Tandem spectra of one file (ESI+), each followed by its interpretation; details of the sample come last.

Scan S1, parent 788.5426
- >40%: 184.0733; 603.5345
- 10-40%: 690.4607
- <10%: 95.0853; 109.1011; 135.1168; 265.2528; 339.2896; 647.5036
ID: Lipid: PS 36:2 (C42H78NO10P, [M+H]+). Retention time: 50.8 min.
Peaks:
- m/z 95.0853 C7H11+
- m/z 109.1011 C8H13+
- m/z 135.1168 C10H15+
- m/z 265.2528 C18H33O+
- m/z 339.2896 C21H39O3+
- m/z 603.5345 C39H71O4+
- m/z 647.5036 C36H72O7P+
- m/z 690.4607 C40H67O7P+•

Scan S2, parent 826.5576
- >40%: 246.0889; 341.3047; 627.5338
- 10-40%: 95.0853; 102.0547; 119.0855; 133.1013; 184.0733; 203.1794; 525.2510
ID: C45H81NO10P+; most likely C45H80NO10P as [M+H]+. No structure assigned. Estimated probability 0.95. Retention time: 52.4 min.
Ranked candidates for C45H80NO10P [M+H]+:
- 0.24 CCCCCC=CCC=CCC=CCC=CCCCC(=O)OC(COC(=O)CCCCCCCCCCCCCCCCC)COP(=O)(O)OCCNCC(=O)O
- 0.76 none of these
Peaks:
- m/z 95.0853 C7H11+
- m/z 102.0547 C4H8NO2+
- m/z 119.0855 C9H11+
- m/z 133.1013 C10H13+
- m/z 184.0733 C5H15NO4P+
- m/z 203.1794 C15H23+
- m/z 246.0889 C10H17NO4P+
- m/z 341.3047 C21H41O3+
- m/z 525.2510 C26H40NO8P+•
- m/z 627.5338 C41H71O4+

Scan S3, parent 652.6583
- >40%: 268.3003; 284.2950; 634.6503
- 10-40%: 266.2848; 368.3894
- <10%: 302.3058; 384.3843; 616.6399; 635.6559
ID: Cer 42:0;O2, C42H85NO3, [M+H]+ (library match). Retention time: 66.1 min.
Peaks:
- m/z 266.2848 C18H36N+
- m/z 268.3003 C18H38N+
- m/z 284.2950 C18H38NO+
- m/z 302.3058 C18H40NO2+
- m/z 368.3894 C24H50NO+
- m/z 616.6399 C42H82NO+
- m/z 634.6503 C42H84NO2+

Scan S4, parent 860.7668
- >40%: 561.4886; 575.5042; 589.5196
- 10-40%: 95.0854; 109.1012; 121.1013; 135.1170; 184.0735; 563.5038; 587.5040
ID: triacylglycerol; TG 51:3; C54H98O6; [M+NH4]+. Retention time: 70.2 min.
Peaks:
- m/z 95.0854 C7H11+
- m/z 109.1012 C8H13+
- m/z 121.1013 C9H13+
- m/z 135.1170 C10H15+
- m/z 561.4886 C36H65O4+
- m/z 563.5038 C36H67O4+
- m/z 575.5042 C37H67O4+
- m/z 587.5040 C38H67O4+
- m/z 589.5196 C38H69O4+

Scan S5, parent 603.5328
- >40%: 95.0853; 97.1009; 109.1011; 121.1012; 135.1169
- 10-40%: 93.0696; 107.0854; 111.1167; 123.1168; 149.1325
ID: C39H71O4+; most likely C39H72O5 as [M+H-H2O]+. No structure assigned. Likely class: Glycerolipids. Estimated probability 0.95. Retention time: 61.7 min.
Peaks:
- m/z 93.0696 C7H9+
- m/z 95.0853 C7H11+
- m/z 97.1009 C7H13+
- m/z 107.0854 C8H11+
- m/z 109.1011 C8H13+
- m/z 111.1167 C8H15+
- m/z 121.1012 C9H13+
- m/z 123.1168 C9H15+
- m/z 135.1169 C10H15+
- m/z 149.1325 C11H17+

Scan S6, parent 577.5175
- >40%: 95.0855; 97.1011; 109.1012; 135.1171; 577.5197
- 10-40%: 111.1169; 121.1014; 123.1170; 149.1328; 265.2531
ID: Composition C37H69O4+; not identified further. Likely class: Glycerolipids. Estimated probability 1.00. Retention time: 56.1 min.
Peaks:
- m/z 95.0855 C7H11+
- m/z 97.1011 C7H13+
- m/z 109.1012 C8H13+
- m/z 111.1169 C8H15+
- m/z 121.1014 C9H13+
- m/z 123.1170 C9H15+
- m/z 135.1171 C10H15+
- m/z 149.1328 C11H17+
- m/z 265.2531 C18H33O+
- m/z 577.5197 C37H69O4+ precursor

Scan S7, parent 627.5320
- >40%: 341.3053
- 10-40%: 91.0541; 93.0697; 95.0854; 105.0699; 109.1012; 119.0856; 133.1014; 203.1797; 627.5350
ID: C41H71O4+; most likely C41H72O5 as [M+H-H2O]+. No structure assigned. Likely class: Glycerolipids. Estimated probability 0.95. Retention time: 56.7 min.
Peaks:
- m/z 91.0541 C7H7+
- m/z 93.0697 C7H9+
- m/z 95.0854 C7H11+
- m/z 105.0699 C8H9+
- m/z 109.1012 C8H13+
- m/z 119.0856 C9H11+
- m/z 133.1014 C10H13+
- m/z 203.1797 C15H23+
- m/z 341.3053 C21H41O3+
- m/z 627.5350 C41H71O4+ precursor

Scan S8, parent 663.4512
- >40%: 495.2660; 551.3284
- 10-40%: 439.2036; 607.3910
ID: C42H63O4P, seen as [M+H]+. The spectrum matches Tris(2,4-di-tert-butylphenyl)phosphate, CC(C)(C)c1ccc(OP(=O)(Oc2ccc(C(C)(C)C)cc2C(C)(C)C)Oc2ccc(C(C)(C)C)cc2C(C)(C)C)c(C(C)(C)C)c1 (MSI level 2). Compound class: Organic acids and derivatives > Organic phosphoric acids and derivatives. Retention time: 60.9 min.
Peaks:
- m/z 439.2036 C26H32O4P+
- m/z 495.2660 C30H40O4P+
- m/z 551.3284 C34H48O4P+
- m/z 607.3910 C38H56O4P+

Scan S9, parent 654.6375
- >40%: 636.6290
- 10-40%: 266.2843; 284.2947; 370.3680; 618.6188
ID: C41H84NO4+; most likely C41H83NO4 as [M+H]+. No structure assigned. Likely class: Sphingolipids. Estimated probability 1.00. Retention time: 62.5 min.
Peaks:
- m/z 266.2843 C18H36N+
- m/z 284.2947 C18H38NO+
- m/z 370.3680 C23H48NO2+
- m/z 618.6188 C41H80NO2+
- m/z 636.6290 C41H82NO3+

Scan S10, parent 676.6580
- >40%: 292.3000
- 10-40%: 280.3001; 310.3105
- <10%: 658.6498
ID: C44H86NO3+; most likely C44H85NO3 as [M+H]+. No structure assigned. Likely class: Sphingolipids. Estimated probability 0.99. Retention time: 64.6 min.
Peaks:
- m/z 280.3001 C19H38N+
- m/z 292.3000 C20H38N+
- m/z 310.3105 C20H40NO+
- m/z 658.6498 C44H84NO2+

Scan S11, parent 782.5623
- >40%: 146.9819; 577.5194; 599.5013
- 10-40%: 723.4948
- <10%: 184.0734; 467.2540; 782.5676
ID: [M+Na]+ of PC 34:1, C42H82NO8P. Estimated probability 0.97. Retention time: 55.5 min.
Peaks:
- m/z 146.9819 C2H5NaO4P+
- m/z 467.2540 C23H41NaO6P+
- m/z 723.4948 C39H73NaO8P+
- m/z 782.5676 C42H82NNaO8P+ precursor

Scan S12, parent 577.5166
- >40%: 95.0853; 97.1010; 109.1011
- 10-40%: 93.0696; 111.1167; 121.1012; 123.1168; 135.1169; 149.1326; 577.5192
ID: Composition C37H69O4+; not identified further. Likely class: Glycerolipids. Estimated probability 1.00. Retention time: 70.5 min.
Peaks:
- m/z 93.0696 C7H9+
- m/z 95.0853 C7H11+
- m/z 97.1010 C7H13+
- m/z 109.1011 C8H13+
- m/z 111.1167 C8H15+
- m/z 121.1012 C9H13+
- m/z 123.1168 C9H15+
- m/z 135.1169 C10H15+
- m/z 149.1326 C11H17+
- m/z 577.5192 C37H69O4+ precursor

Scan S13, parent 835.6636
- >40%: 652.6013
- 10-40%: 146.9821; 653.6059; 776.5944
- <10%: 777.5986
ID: C47H93N2NaO6P+; most likely C47H93N2O6P as [M+Na]+. No structure assigned. Likely class: Sphingolipids. Estimated probability 0.96. Retention time: 60.9 min.
Peaks:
- m/z 146.9821 C2H5NaO4P+
- m/z 776.5944 C44H84NNaO6P+

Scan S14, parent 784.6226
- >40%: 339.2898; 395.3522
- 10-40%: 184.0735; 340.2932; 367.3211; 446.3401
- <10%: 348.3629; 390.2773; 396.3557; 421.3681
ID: [M+H]+ of PE O-40:3, C45H86NO7P. Estimated probability 0.99. Retention time: 63.0 min.
Peaks:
- m/z 184.0735 C5H15NO4P+
- m/z 339.2898 C21H39O3+
- m/z 348.3629 C24H46N+
- m/z 367.3211 C23H43O3+
- m/z 390.2773 C20H41NO4P+
- m/z 395.3522 C25H47O3+
- m/z 421.3681 C27H49O3+
- m/z 446.3401 C24H49NO4P+

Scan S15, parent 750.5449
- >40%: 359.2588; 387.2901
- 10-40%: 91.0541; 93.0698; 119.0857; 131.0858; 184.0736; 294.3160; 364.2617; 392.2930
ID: Composition C43H77NO7P+; not identified further. Likely class: Glycerophospholipids. Estimated probability 1.00. Retention time: 56.8 min.
Peaks:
- m/z 91.0541 C7H7+
- m/z 93.0698 C7H9+
- m/z 119.0857 C9H11+
- m/z 131.0858 C10H11+
- m/z 184.0736 C5H15NO4P+
- m/z 294.3160 C20H40N+
- m/z 359.2588 C23H35O3+
- m/z 364.2617 C18H39NO4P+
- m/z 387.2901 C25H39O3+
- m/z 392.2930 C20H43NO4P+

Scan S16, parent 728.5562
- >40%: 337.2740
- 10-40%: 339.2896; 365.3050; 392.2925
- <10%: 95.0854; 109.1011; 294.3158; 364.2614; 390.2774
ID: C41H79NO7P+; most likely C41H78NO7P as [M+H]+. No structure assigned. Likely class: Glycerophospholipids. Estimated probability 0.99. Retention time: 58.9 min.
Peaks:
- m/z 95.0854 C7H11+
- m/z 109.1011 C8H13+
- m/z 294.3158 C20H40N+
- m/z 337.2740 C21H37O3+
- m/z 339.2896 C21H39O3+
- m/z 364.2614 C18H39NO4P+
- m/z 365.3050 C23H41O3+
- m/z 390.2774 C20H41NO4P+
- m/z 392.2925 C20H43NO4P+

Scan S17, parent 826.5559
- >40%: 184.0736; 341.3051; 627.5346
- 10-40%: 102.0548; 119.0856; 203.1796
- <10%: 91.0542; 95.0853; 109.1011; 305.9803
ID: C45H81NO10P+; most likely C45H80NO10P as [M+H]+. No structure assigned. Likely class: Glycerophospholipids. Estimated probability 0.97. Retention time: 51.4 min.
Ranked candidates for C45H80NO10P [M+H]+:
- 0.24 CCCCCC=CCC=CCC=CCC=CCCCC(=O)OC(COC(=O)CCCCCCCCCCCCCCCCC)COP(=O)(O)OCCNCC(=O)O
- 0.76 none of these
Peaks:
- m/z 91.0542 C7H7+
- m/z 95.0853 C7H11+
- m/z 102.0548 C4H8NO2+
- m/z 109.1011 C8H13+
- m/z 119.0856 C9H11+
- m/z 184.0736 C5H15NO4P+
- m/z 203.1796 C15H23+
- m/z 341.3051 C21H41O3+
- m/z 627.5346 C41H71O4+

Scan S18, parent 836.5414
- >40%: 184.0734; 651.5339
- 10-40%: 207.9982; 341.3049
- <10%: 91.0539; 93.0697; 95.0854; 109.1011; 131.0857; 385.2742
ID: Fragments are those of a phosphatidylserine. Mass fits PS 40:6, C46H78NO10P, as [M+H]+. Retention time: 51.2 min.
Peaks:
- m/z 91.0539 C7H7+
- m/z 93.0697 C7H9+
- m/z 95.0854 C7H11+
- m/z 109.1011 C8H13+
- m/z 131.0857 C10H11+
- m/z 341.3049 C21H41O3+
- m/z 385.2742 C25H37O3+

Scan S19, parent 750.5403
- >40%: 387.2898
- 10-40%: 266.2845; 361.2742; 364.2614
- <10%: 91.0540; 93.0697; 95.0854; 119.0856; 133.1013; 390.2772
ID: Composition C43H77NO7P+; not identified further. Likely class: Glycerophospholipids. Estimated probability 1.00. Retention time: 55.7 min.
Peaks:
- m/z 91.0540 C7H7+
- m/z 93.0697 C7H9+
- m/z 95.0854 C7H11+
- m/z 119.0856 C9H11+
- m/z 133.1013 C10H13+
- m/z 266.2845 C18H36N+
- m/z 361.2742 C23H37O3+
- m/z 364.2614 C18H39NO4P+
- m/z 387.2898 C25H39O3+
- m/z 390.2772 C20H41NO4P+

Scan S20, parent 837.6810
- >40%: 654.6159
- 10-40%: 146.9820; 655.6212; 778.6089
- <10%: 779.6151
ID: C47H95N2NaO6P+; most likely C47H95N2O6P as [M+Na]+. No structure assigned. Likely class: Sphingolipids. Estimated probability 0.99. Retention time: 63.7 min.
Peaks:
- m/z 146.9820 C2H5NaO4P+
- m/z 654.6159 C42H81NNaO2+
- m/z 778.6089 C44H86NNaO6P+

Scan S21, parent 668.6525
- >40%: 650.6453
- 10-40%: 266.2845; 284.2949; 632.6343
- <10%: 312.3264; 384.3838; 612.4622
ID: C42H86NO4+; most likely C42H85NO4 as [M+H]+. No structure assigned. Estimated probability 1.00. Retention time: 63.4 min.
Peaks:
- m/z 266.2845 C18H36N+
- m/z 284.2949 C18H38NO+
- m/z 312.3264 C20H42NO+
- m/z 384.3838 C24H50NO2+
- m/z 632.6343 C42H82NO2+
- m/z 650.6453 C42H84NO3+

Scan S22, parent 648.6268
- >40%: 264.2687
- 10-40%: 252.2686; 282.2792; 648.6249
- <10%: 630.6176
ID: Level 3: Cer 18:1;O2/24:1 | C42H81NO3 | [M+H]+. Retention time: 61.8 min.
Peaks:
- m/z 252.2686 C17H34N+
- m/z 264.2687 C18H34N+
- m/z 282.2792 C18H36NO+
- m/z 630.6176 C42H80NO2+
- m/z 648.6249 C42H82NO3+ precursor

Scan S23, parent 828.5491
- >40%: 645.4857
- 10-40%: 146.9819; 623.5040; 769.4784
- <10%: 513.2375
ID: C46H80NNaO8P+; most likely C46H80NO8P as [M+Na]+. No structure assigned. Likely class: Glycerophospholipids. Estimated probability 0.98. Retention time: 52.1 min.
Peaks:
- m/z 146.9819 C2H5NaO4P+
- m/z 513.2375 C27H39NaO6P+
- m/z 769.4784 C43H71NaO8P+

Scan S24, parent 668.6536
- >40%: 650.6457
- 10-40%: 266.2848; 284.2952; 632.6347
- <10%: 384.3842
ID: C42H86NO4+; most likely C42H85NO4 as [M+H]+. No structure assigned. Likely class: Sphingolipids. Estimated probability 1.00. Retention time: 65.4 min.
Peaks:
- m/z 266.2848 C18H36N+
- m/z 284.2952 C18H38NO+
- m/z 384.3842 C24H50NO2+
- m/z 632.6347 C42H82NO2+
- m/z 650.6457 C42H84NO3+

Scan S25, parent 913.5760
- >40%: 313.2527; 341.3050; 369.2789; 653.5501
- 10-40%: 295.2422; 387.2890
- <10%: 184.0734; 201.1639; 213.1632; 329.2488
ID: C49H86O13P+; most likely C49H85O13P as [M+H]+. No structure assigned. Likely class: Glycerophospholipids. Estimated probability 0.99. Retention time: 50.7 min.
Peaks:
- m/z 201.1639 C15H21+
- m/z 213.1632 C16H21+
- m/z 295.2422 C22H31+
- m/z 313.2527 C22H33O+
- m/z 329.2488 C22H33O2+
- m/z 341.3050 C21H41O3+
- m/z 369.2789 C25H37O2+
- m/z 387.2890 C25H39O3+

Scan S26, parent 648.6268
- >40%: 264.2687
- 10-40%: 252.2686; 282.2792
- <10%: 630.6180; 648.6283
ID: Lipid: Cer 18:1;O2/24:1 (C42H81NO3, [M+H]+). Retention time: 62.8 min.
Peaks:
- m/z 252.2686 C17H34N+
- m/z 264.2687 C18H34N+
- m/z 282.2792 C18H36NO+
- m/z 630.6180 C42H80NO2+
- m/z 648.6283 C42H82NO3+ precursor

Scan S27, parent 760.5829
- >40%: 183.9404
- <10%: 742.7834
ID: Composition C42H83NO8P+; not identified further. Likely class: Glycerophospholipids. Estimated probability 0.96. Retention time: 68.6 min.

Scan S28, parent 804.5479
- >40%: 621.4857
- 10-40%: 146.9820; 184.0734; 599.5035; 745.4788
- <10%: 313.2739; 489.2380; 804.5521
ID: C44H80NNaO8P+; most likely C44H80NO8P as [M+Na]+. No structure assigned. Estimated probability 0.95. Retention time: 53.0 min.
Peaks:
- m/z 146.9820 C2H5NaO4P+
- m/z 313.2739 C19H37O3+
- m/z 489.2380 C25H39NaO6P+
- m/z 745.4788 C41H71NaO8P+
- m/z 804.5521 C44H80NNaO8P+ precursor

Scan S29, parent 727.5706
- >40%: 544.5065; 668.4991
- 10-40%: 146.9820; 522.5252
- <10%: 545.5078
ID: C39H81N2NaO6P+; most likely C39H81N2O6P as [M+Na]+. No structure assigned. Likely class: Sphingolipids. Estimated probability 0.94. Retention time: 52.2 min.
Peaks:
- m/z 146.9820 C2H5NaO4P+
- m/z 522.5252 C34H68NO2+
- m/z 544.5065 C34H67NNaO2+
- m/z 668.4991 C36H72NNaO6P+

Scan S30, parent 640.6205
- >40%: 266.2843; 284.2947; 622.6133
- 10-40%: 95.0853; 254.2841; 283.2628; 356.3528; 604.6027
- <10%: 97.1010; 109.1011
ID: C40H81NO4, seen as [M+H]+: Cer 40:0;O3. (ceramide). Retention time: 61.5 min.
Peaks:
- m/z 95.0853 C7H11+
- m/z 97.1010 C7H13+
- m/z 109.1011 C8H13+
- m/z 254.2841 C17H36N+
- m/z 266.2843 C18H36N+
- m/z 284.2947 C18H38NO+
- m/z 356.3528 C22H46NO2+
- m/z 604.6027 C40H78NO2+
- m/z 622.6133 C40H80NO3+

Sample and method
Organism or sample type: Homo sapiens
MS platform: LTQ Orbitrap Velos
Study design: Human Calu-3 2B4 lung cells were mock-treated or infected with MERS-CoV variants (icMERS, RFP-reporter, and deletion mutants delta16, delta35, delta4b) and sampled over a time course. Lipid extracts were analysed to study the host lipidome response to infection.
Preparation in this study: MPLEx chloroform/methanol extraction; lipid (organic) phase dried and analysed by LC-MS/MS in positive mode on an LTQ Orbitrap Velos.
Method: lipidomics, positive mode
Time: 12 hours
Material: Calu-3 2B4 cells
Treatment: mock infection
Study: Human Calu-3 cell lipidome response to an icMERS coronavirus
